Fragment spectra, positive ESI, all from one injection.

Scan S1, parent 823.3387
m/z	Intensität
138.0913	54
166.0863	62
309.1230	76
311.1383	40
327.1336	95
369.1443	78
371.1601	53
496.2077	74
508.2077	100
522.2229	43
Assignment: C41H51N4O14+; most likely C41H50N4O14 as [M+H]+. No structure assigned. Likely class: Tetrapyrroles and derivatives. Collision energy 27.5.
Peak formulas, by exact mass: 138.0913 C8H12NO+; 166.0863 C9H12NO2+; 369.1443 C20H21N2O5+; 371.1601 C20H23N2O5+; 496.2077 C26H30N3O7+; 508.2077 C27H30N3O7+; 522.2229 C25H34N2O10+•

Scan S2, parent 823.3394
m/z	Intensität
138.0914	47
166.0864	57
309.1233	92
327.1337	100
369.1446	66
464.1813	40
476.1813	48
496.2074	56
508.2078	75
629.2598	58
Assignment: C41H51N4O14+; most likely C41H50N4O14 as [M+H]+. No structure assigned. Likely class: Tetrapyrroles and derivatives. Collision energy 27.5.
Peak formulas, by exact mass: 138.0914 C8H12NO+; 166.0864 C9H12NO2+; 309.1233 C18H17N2O3+; 327.1337 C18H19N2O4+; 369.1446 C20H21N2O5+; 464.1813 C25H26N3O6+; 476.1813 C26H26N3O6+; 496.2074 C26H30N3O7+; 508.2078 C27H30N3O7+; 629.2598 C33H41O12+ loss of C8H10N4O2

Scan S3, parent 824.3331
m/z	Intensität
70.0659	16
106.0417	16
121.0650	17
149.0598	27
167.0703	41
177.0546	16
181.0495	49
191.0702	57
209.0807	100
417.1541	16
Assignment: C39H54NO18+; most likely C39H50O18 as [M+NH4]+. No structure assigned. Likely class: Lignan glycosides. Collision energy 27.5.
Peak formulas, by exact mass: 106.0417 C7H6O+•; 121.0650 C8H9O+; 149.0598 C9H9O2+; 167.0703 C9H11O3+; 177.0546 C10H9O3+; 181.0495 C9H9O4+; 191.0702 C11H11O3+; 209.0807 C11H13O4+; 417.1541 C22H25O8+

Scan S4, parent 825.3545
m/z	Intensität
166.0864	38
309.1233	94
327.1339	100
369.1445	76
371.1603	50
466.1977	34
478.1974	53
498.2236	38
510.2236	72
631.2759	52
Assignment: C41H53N4O14+; most likely C41H52N4O14 as [M+H]+. No structure assigned. Collision energy 27.5.
Peak formulas, by exact mass: 166.0864 C9H12NO2+; 309.1233 C18H17N2O3+; 327.1339 C18H19N2O4+; 369.1445 C20H21N2O5+; 371.1603 C20H23N2O5+; 466.1977 C25H28N3O6+; 478.1974 C26H28N3O6+; 498.2236 C26H32N3O7+; 510.2236 C27H32N3O7+

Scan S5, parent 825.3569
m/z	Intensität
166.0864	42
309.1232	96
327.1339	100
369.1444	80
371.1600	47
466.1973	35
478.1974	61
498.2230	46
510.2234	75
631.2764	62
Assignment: C41H53N4O14+; most likely C41H52N4O14 as [M+H]+. No structure assigned. Likely class: Tetrapyrroles and derivatives. Collision energy 27.5.
Peak formulas, by exact mass: 166.0864 C9H12NO2+; 309.1232 C18H17N2O3+; 327.1339 C18H19N2O4+; 369.1444 C20H21N2O5+; 371.1600 C20H23N2O5+; 466.1973 C25H28N3O6+; 478.1974 C26H28N3O6+; 498.2230 C26H32N3O7+; 510.2234 C27H32N3O7+

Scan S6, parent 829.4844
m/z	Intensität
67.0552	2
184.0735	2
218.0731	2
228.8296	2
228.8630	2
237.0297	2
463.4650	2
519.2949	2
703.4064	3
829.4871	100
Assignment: No confident match or formula. Collision energy 27.5.

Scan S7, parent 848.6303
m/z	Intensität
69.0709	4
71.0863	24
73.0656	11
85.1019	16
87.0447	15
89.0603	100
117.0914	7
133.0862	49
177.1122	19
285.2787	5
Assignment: C42H90NO15+; most likely C42H86O15 as [M+NH4]+. No structure assigned. Likely class: Organooxygen compounds. Collision energy 27.5.
Peak formulas, by exact mass: 69.0709 C5H9+; 71.0863 C5H11+; 73.0656 C4H9O+; 85.1019 C6H13+; 87.0447 C4H7O2+; 89.0603 C4H9O2+; 117.0914 C6H13O2+; 133.0862 C6H13O3+; 177.1122 C8H17O4+; 285.2787 C18H37O2+
Ranked candidates for C42H86O15 [M+NH4]+: CCCCCCCCCCCCCCOCCOCCOCCOCCOCCOCCOCCOCCOCCOCCOCCOCCOCCOCCO 0.30; none of these 0.70

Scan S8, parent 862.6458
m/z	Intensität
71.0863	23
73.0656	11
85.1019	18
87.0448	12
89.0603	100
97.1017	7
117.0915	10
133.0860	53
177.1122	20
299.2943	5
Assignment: C43H92NO15+; most likely C43H88O15 as [M+NH4]+. No structure assigned. Likely class: Organooxygen compounds. Collision energy 27.5.
Peak formulas, by exact mass: 71.0863 C5H11+; 73.0656 C4H9O+; 85.1019 C6H13+; 87.0448 C4H7O2+; 89.0603 C4H9O2+; 97.1017 C7H13+; 117.0915 C6H13O2+; 133.0860 C6H13O3+; 177.1122 C8H17O4+; 299.2943 C19H39O2+
Ranked candidates for C43H88O15 [M+NH4]+: CCCCCCCCCCCCCCCOCCOCCOCCOCCOCCOCCOCCOCCOCCOCCOCCOCCOCCOCCO 0.30; none of these 0.70

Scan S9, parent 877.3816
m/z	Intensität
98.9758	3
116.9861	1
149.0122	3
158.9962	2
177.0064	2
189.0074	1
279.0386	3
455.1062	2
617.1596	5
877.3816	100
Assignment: Not annotated. Collision energy 27.5.

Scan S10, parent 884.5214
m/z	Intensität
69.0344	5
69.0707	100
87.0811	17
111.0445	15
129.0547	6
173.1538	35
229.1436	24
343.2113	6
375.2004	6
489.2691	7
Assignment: C42H78NO18+; most likely C42H74O18 as [M+NH4]+. No structure assigned. Likely class: Peptidomimetics. Collision energy 27.5.
Peak formulas, by exact mass: 69.0344 C4H5O+; 69.0707 C5H9+; 87.0811 C5H11O+; 111.0445 C6H7O2+; 129.0547 C6H9O3+; 173.1538 C10H21O2+; 229.1436 C12H21O4+; 343.2113 C18H31O6+; 489.2691 C24H41O10+
Ranked candidates for C42H74O18 [M+NH4]+: CCC(C)C(O)C(=O)OC(C(=O)OC(C(=O)OCC(O)C(O)C(O)C(O)COC(=O)C(OC(=O)C(OC(=O)C(O)C(C)CC)C(C)CC)C(C)CC)C(C)CC)C(C)CC 0.23; CCC(C)C(O)C(=O)OC(C(=O)OC(C(=O)OC(C(=O)OC(C(=O)OC(C(=O)OCC(O)C(O)C(O)C(O)CO)C(C)CC)C(C)CC)C(C)CC)C(C)CC)C(C)CC (in silico) 0.08; none of these 0.69

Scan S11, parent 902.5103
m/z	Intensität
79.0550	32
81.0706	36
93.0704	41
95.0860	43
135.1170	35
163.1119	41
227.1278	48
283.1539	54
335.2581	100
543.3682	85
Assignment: C45H76NO17+; most likely C45H72O17 as [M+NH4]+. No structure assigned. Collision energy 27.5.
Peak formulas, by exact mass: 79.0550 C6H7+; 81.0706 C6H9+; 93.0704 C7H9+; 95.0860 C7H11+; 135.1170 C10H15+; 163.1119 C11H15O+; 227.1278 C12H19O4+; 283.1539 C15H23O5+; 335.2581 C21H35O3+; 543.3682 C33H51O6+

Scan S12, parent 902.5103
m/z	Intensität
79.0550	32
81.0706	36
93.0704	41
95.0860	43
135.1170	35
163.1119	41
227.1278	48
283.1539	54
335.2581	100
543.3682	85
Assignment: C45H76NO17+; most likely C45H72O17 as [M+NH4]+. No structure assigned. Collision energy 27.5.
Peak formulas, by exact mass: 79.0550 C6H7+; 81.0706 C6H9+; 93.0704 C7H9+; 95.0860 C7H11+; 135.1170 C10H15+; 163.1119 C11H15O+; 227.1278 C12H19O4+; 283.1539 C15H23O5+; 335.2581 C21H35O3+; 543.3682 C33H51O6+

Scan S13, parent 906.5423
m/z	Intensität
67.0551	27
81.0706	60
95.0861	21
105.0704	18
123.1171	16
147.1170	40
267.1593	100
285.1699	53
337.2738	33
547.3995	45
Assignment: C45H80NO17+; most likely C45H76O17 as [M+NH4]+. No structure assigned. Collision energy 27.5.
Peak formulas, by exact mass: 67.0551 C5H7+; 81.0706 C6H9+; 95.0861 C7H11+; 105.0704 C8H9+; 123.1171 C9H15+; 147.1170 C11H15+; 267.1593 C15H23O4+; 285.1699 C15H25O5+; 337.2738 C21H37O3+; 547.3995 C33H55O6+

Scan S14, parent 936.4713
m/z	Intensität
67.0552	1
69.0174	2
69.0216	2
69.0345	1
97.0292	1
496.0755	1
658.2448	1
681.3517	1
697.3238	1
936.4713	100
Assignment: No confident match or formula. Collision energy 27.5.

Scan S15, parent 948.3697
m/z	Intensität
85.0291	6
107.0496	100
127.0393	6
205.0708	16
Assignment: C42H62NO23+; most likely C42H58O23 as [M+NH4]+. No structure assigned. Likely class: Organooxygen compounds. Collision energy 27.5.
Peak formulas, by exact mass: 85.0291 C4H5O2+; 107.0496 C7H7O+; 127.0393 C6H7O3+; 205.0708 C8H13O6+
Ranked candidates for C42H58O23 [M+NH4]+: Gymnoside III, CC(=O)OCC1OC(OC(CC(=O)OCc2ccc(OC3OC(CO)C(O)C(O)C3O)cc2)(CC(C)C)C(=O)OCc2ccc(OC3OC(CO)C(O)C(O)C3O)cc2)C(O)C(O)C1O 0.18; none of these 0.82

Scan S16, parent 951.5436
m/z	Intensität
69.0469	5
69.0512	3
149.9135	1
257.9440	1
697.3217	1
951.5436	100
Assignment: No annotation. Collision energy 27.5.

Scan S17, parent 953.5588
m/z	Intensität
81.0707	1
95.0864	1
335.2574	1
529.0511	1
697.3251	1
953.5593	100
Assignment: Unassigned. Collision energy 27.5.

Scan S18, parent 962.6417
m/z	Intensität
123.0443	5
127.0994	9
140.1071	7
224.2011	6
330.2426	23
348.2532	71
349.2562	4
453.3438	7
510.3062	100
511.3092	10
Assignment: Not annotated. Collision energy 27.5.

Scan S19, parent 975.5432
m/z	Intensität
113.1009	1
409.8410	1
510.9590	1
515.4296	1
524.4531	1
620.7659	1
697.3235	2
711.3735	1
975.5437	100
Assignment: Unknown. Collision energy 27.5.

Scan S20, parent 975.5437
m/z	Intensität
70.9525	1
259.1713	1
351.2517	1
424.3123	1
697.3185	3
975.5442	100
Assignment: Unknown. Collision energy 27.5.

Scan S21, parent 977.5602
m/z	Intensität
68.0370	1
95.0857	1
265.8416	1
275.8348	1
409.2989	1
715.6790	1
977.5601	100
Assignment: No annotation. Collision energy 27.5.

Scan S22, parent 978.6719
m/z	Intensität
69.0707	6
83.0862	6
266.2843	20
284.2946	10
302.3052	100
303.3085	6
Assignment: Not annotated. Collision energy 27.5.

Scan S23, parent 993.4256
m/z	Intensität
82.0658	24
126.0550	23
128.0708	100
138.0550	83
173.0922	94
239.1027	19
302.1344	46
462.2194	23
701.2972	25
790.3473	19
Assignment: Ion formula C40H65N8O21+; adduct and structure open. Likely class: Carboxylic acids and derivatives. Collision energy 27.5.
Peak formulas, by exact mass: 82.0658 C5H8N+; 126.0550 C6H8NO2+; 128.0708 C6H10NO2+; 138.0550 C7H8NO2+; 173.0922 C7H13N2O3+; 239.1027 C11H15N2O4+; 302.1344 C12H20N3O6+

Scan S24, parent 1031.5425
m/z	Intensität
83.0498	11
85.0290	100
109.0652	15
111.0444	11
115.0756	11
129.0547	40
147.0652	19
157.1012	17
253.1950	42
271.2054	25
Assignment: Ion formula C51H83O21+; adduct and structure open. Likely class: Steroids and steroid derivatives. Collision energy 27.5.
Peak formulas, by exact mass: 83.0498 C5H7O+; 85.0290 C4H5O2+; 109.0652 C7H9O+; 111.0444 C6H7O2+; 115.0756 C6H11O2+; 129.0547 C6H9O3+; 147.0652 C6H11O4+; 157.1012 C12H13+; 253.1950 C19H25+; 271.2054 C19H27O+
Ranked candidates: Protodioscin, CC(CCC1(O)OC2CC3C4CC=C5CC(OC6OC(CO)C(OC7OC(C)C(O)C(O)C7O)C(O)C6OC6OC(C)C(O)C(O)C6O)CCC5(C)C4CCC3(C)C2C1C)COC1OC(CO)C(O)C(O)C1O as [M+H-H2O]+ 0.29; Pseudoprotodioscin, CC1=C(CCC(C)COC2OC(CO)C(O)C(O)C2O)OC2CC3C4CC=C5CC(OC6OC(CO)C(OC7OC(C)C(O)C(O)C7O)C(O)C6OC6OC(C)C(O)C(O)C6O)CCC5(C)C4CCC3(C)C12 as [M+H]+ 0.06; CC(CCC1(O)OC2CC3C4CC=C5CC(OC6OC(CO)C(O)C(OC7OC(C)C(O)C(O)C7O)C6OC6OC(C)C(O)C(O)C6O)CCC5(C)C4CCC3(C)C2C1C)COC1OC(CO)C(O)C(O)C1O as [M+H-H2O]+ 0.04; none of these 0.61

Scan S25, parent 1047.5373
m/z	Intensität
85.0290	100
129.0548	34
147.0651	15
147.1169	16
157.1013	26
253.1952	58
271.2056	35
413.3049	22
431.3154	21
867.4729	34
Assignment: Ion formula C51H83O22+; adduct and structure open. Collision energy 27.5.
Peak formulas, by exact mass: 85.0290 C4H5O2+; 129.0548 C6H9O3+; 147.0651 C6H11O4+; 147.1169 C11H15+; 157.1013 C12H13+; 253.1952 C19H25+; 271.2056 C19H27O+; 413.3049 C27H41O3+; 431.3154 C27H43O4+; 867.4729 C45H71O16+ loss of C6H12O6

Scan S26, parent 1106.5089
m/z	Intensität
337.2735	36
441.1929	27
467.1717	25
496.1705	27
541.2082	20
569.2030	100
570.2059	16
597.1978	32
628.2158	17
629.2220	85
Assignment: Not annotated. Collision energy 27.5.
